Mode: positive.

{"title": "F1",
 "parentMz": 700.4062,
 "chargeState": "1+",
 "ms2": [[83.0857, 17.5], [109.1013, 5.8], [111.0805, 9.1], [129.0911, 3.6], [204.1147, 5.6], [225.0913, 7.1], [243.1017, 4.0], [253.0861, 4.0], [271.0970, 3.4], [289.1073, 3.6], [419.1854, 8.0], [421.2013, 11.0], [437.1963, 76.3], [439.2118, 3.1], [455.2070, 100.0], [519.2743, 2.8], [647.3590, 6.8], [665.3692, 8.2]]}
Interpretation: Likely formula C39H54O10 ([M+NH4]+, ion C39H58NO10+). RT 617 s.
Peaks:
- 665.3692 C39H53O9+
- 647.3590 C39H51O8+
- 455.2070 C26H31O7+
- 437.1963 C26H29O6+
- 421.2013 C26H29O5+
- 225.0913 C15H13O2+
- 111.0805 C7H11O+
- 109.1013 C8H13+
- 83.0857 C6H11+

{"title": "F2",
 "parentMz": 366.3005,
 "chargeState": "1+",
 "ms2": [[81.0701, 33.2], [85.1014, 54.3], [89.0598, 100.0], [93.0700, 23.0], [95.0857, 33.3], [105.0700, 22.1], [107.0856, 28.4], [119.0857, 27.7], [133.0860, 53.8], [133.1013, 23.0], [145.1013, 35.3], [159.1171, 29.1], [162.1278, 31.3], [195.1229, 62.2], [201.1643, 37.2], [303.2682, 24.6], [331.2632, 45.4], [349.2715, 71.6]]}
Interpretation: The ion is C22H40NO3+. RT 626 s.
Peaks:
- 331.2632 C22H35O2+
- 303.2682 C21H35O+
- 201.1643 C15H21+
- 162.1278 C11H16N+
- 159.1171 C12H15+
- 119.0857 C9H11+
- 107.0856 C8H11+
- 105.0700 C8H9+
- 95.0857 C7H11+
- 93.0700 C7H9+
- 85.1014 C6H13+
- 81.0701 C6H9+

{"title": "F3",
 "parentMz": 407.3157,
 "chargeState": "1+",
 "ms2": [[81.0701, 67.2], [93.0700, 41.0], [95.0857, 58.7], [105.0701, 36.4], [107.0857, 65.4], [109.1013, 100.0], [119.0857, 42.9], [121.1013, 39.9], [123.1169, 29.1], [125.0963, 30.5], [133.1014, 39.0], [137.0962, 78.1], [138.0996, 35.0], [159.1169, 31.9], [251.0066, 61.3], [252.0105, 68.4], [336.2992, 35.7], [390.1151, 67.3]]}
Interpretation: Likely formula C25H42O4 ([M+H]+, ion C25H43O4+). RT 626 s.
Peaks:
- 159.1169 C12H15+
- 137.0962 C9H13O+
- 125.0963 C8H13O+
- 123.1169 C9H15+
- 119.0857 C9H11+
- 109.1013 C8H13+
- 107.0857 C8H11+
- 105.0701 C8H9+
- 95.0857 C7H11+
- 93.0700 C7H9+
- 81.0701 C6H9+

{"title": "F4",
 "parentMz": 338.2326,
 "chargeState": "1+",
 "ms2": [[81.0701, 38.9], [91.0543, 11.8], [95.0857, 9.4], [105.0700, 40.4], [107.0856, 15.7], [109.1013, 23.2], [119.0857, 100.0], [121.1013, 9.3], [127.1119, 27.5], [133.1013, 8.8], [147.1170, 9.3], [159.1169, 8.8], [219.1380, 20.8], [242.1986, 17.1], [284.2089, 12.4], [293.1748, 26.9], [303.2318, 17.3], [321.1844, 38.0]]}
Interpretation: The ion is C19H32NO4+. RT 622 s.
Peaks:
- 293.1748 C17H25O4+
- 219.1380 C14H19O2+
- 159.1169 C12H15+
- 147.1170 C11H15+
- 127.1119 C8H15O+
- 119.0857 C9H11+
- 109.1013 C8H13+
- 107.0856 C8H11+
- 105.0700 C8H9+
- 95.0857 C7H11+
- 91.0543 C7H7+
- 81.0701 C6H9+

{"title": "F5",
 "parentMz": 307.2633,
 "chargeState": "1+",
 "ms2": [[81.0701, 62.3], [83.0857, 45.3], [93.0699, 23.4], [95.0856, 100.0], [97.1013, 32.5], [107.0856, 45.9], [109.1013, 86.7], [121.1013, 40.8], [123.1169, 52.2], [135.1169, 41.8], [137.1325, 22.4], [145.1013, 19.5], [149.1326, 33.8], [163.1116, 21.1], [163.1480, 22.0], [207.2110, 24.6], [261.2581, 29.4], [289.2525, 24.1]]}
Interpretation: Likely formula C20H34O2 ([M+H]+, ion C20H35O2+). RT 616 s.
Peaks:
- 289.2525 C20H33O+
- 261.2581 C19H33+
- 207.2110 C15H27+
- 163.1480 C12H19+
- 163.1116 C11H15O+
- 149.1326 C11H17+
- 137.1325 C10H17+
- 135.1169 C10H15+
- 123.1169 C9H15+
- 109.1013 C8H13+
- 107.0856 C8H11+
- 97.1013 C7H13+
- 95.0856 C7H11+
- 93.0699 C7H9+
- 83.0857 C6H11+
- 81.0701 C6H9+

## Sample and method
Source given for the study: Ocean Environmental Samples
Acquired on: Q Exactive
Study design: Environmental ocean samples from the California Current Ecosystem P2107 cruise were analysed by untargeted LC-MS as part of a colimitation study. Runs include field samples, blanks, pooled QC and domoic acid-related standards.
Method: Q Exactive
Study: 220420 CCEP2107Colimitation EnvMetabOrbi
Tags: Ocean
